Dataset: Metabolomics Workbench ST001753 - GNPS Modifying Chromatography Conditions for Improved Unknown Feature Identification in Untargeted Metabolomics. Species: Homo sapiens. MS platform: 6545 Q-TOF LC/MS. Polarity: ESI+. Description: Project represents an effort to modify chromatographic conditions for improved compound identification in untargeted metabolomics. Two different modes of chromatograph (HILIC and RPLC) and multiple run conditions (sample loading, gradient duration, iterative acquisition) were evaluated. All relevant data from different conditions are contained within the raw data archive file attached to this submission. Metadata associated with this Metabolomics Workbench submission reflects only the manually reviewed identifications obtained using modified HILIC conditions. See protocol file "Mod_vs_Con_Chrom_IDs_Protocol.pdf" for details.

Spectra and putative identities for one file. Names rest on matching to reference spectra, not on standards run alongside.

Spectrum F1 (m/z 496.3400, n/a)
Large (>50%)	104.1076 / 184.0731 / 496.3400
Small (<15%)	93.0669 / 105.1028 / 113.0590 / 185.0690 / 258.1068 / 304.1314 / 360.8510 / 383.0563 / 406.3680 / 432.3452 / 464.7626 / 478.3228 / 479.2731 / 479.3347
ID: Fragments are those of a lysophosphatidylcholine. Mass fits LPC 16:0, C24H50NO7P, as [M+H]+. The spectrum gives chain length, not branching or attachment site.
Assigned peaks: 104.1076: C5H14NO+; 113.0590: C6H9O2+; 184.0731: C5H15NO4P+; 496.3400: C24H51NO7P+ (precursor)

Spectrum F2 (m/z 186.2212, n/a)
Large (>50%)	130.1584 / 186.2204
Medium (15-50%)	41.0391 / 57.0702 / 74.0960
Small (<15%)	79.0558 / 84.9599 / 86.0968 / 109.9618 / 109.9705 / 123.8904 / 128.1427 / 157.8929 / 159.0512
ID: Ion formula C12H28N+; adduct and structure open. Estimated probability 1.00.
Assigned peaks: 41.0391: C3H5+; 57.0702: C4H9+; 74.0960: C4H12N+; 86.0968: C5H12N+; 128.1427: C8H18N+ (loss of C4H10); 130.1584: C8H20N+ (loss of C4H8); 186.2204: C12H28N+ (precursor)

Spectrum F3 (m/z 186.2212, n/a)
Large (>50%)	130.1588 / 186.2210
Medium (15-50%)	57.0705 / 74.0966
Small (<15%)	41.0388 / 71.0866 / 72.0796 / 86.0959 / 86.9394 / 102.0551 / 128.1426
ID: Ion formula C12H28N+; adduct and structure open. Likely class: Organonitrogen compounds. Estimated probability 1.00.
Assigned peaks: 41.0388: C3H5+; 57.0705: C4H9+; 72.0796: C4H10N+; 74.0966: C4H12N+; 86.0959: C5H12N+; 128.1426: C8H18N+ (loss of C4H10); 130.1588: C8H20N+ (loss of C4H8); 186.2210: C12H28N+ (precursor)

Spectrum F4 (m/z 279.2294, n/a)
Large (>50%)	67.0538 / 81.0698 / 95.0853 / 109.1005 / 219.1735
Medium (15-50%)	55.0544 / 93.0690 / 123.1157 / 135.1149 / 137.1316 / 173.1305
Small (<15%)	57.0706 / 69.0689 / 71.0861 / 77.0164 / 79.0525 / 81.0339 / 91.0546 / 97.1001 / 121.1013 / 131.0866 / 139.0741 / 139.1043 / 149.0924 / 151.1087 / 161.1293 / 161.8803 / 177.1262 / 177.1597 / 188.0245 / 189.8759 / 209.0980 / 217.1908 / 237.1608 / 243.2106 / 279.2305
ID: Ion formula C18H31O2+; adduct and structure open. Likely class: Fatty Acyls. Estimated probability 1.00.
Assigned peaks: 55.0544: C4H7+; 57.0706: C4H9+; 67.0538: C5H7+; 69.0689: C5H9+; 71.0861: C5H11+; 81.0339: C5H5O+; 81.0698: C6H9+; 91.0546: C7H7+; 93.0690: C7H9+; 95.0853: C7H11+; 97.1001: C7H13+; 109.1005: C8H13+; 121.1013: C9H13+; 123.1157: C9H15+; 137.1316: C10H17+; 139.0741: C8H11O2+; 177.1262: C12H17O+; 219.1735: C15H23O+ (loss of C3H8O); 243.2106: C18H27+ (loss of 2 H2O); 279.2305: C18H31O2+ (precursor)

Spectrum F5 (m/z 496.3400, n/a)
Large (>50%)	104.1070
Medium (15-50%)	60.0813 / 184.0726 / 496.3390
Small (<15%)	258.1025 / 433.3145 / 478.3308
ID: [M+H]+ of LPC 16:0, C24H50NO7P (rule-based lipid annotation).
Assigned peaks: 60.0813: C3H10N+; 104.1070: C5H14NO+; 184.0726: C5H15NO4P+; 478.3308: C24H49NO6P+ (loss of H2O); 496.3390: C24H51NO7P+ (precursor)

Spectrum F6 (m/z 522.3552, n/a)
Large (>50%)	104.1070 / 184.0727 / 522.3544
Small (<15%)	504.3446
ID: Level 3: LPC 18:1 | C26H52NO7P | [M+H]+. The chain is known only by its carbons and double bonds.
Assigned peaks: 104.1070: C5H14NO+; 184.0727: C5H15NO4P+; 504.3446: C26H51NO6P+ (loss of H2O); 522.3544: C26H53NO7P+ (precursor)

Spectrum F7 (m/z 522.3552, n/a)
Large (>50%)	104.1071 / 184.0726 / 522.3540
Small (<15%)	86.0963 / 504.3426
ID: [M+H]+ of LPC 18:1, C26H52NO7P (rule-based lipid annotation). Double-bond position and branching are not determined.
Assigned peaks: 86.0963: C5H12N+; 104.1071: C5H14NO+; 184.0726: C5H15NO4P+; 504.3426: C26H51NO6P+ (loss of H2O); 522.3540: C26H53NO7P+ (precursor)

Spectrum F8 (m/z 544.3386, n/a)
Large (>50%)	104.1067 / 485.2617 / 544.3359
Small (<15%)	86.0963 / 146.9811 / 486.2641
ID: Lipid LPC 18:1 (C26H52NO7P, [M+Na]+), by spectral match.
Assigned peaks: 86.0963: C5H12N+; 104.1067: C5H14NO+; 146.9811: C2H5NaO4P+; 485.2617: C23H43NaO7P+ (loss of C3H9N); 544.3359: C26H52NNaO7P+ (precursor)

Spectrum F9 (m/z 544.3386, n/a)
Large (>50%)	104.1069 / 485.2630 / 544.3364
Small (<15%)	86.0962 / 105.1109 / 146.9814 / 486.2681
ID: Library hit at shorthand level: LPC 18:1 | C26H52NO7P | [M+Na]+. Double-bond position and branching are not determined.
Assigned peaks: 86.0962: C5H12N+; 104.1069: C5H14NO+; 146.9814: C2H5NaO4P+; 485.2630: C23H43NaO7P+ (loss of C3H9N); 544.3364: C26H52NNaO7P+ (precursor)

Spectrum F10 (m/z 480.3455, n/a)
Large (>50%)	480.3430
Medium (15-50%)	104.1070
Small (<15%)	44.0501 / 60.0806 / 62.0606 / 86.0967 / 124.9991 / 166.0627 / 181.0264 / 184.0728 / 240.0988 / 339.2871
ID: [M+H]+ of C24H50NO6P. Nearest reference: LPC O-16:1; the fit is partial. Double-bond position and branching are not determined.
Assigned peaks: 60.0806: C3H10N+; 86.0967: C5H12N+; 104.1070: C5H14NO+; 124.9991: C2H6O4P+; 181.0264: C5H10O5P+; 184.0728: C5H15NO4P+; 240.0988: C8H19NO5P+; 339.2871: C21H39O3+; 480.3430: C24H51NO6P+ (precursor)

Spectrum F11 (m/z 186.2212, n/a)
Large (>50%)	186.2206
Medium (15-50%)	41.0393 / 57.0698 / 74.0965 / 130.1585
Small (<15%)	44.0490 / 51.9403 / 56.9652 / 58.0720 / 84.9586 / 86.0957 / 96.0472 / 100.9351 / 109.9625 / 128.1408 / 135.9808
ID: Ion formula C12H28N+; adduct and structure open. Estimated probability 1.00.
Assigned peaks: 41.0393: C3H5+; 44.0490: C2H6N+; 57.0698: C4H9+; 74.0965: C4H12N+; 86.0957: C5H12N+; 130.1585: C8H20N+ (loss of C4H8); 186.2206: C12H28N+ (precursor)

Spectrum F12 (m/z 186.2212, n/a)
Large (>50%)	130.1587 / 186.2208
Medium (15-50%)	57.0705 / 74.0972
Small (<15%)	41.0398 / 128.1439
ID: Ion formula C12H28N+; adduct and structure open. Likely class: Organonitrogen compounds. Estimated probability 1.00.
Assigned peaks: 57.0705: C4H9+; 74.0972: C4H12N+; 128.1439: C8H18N+ (loss of C4H10); 130.1587: C8H20N+ (loss of C4H8); 186.2208: C12H28N+ (precursor)
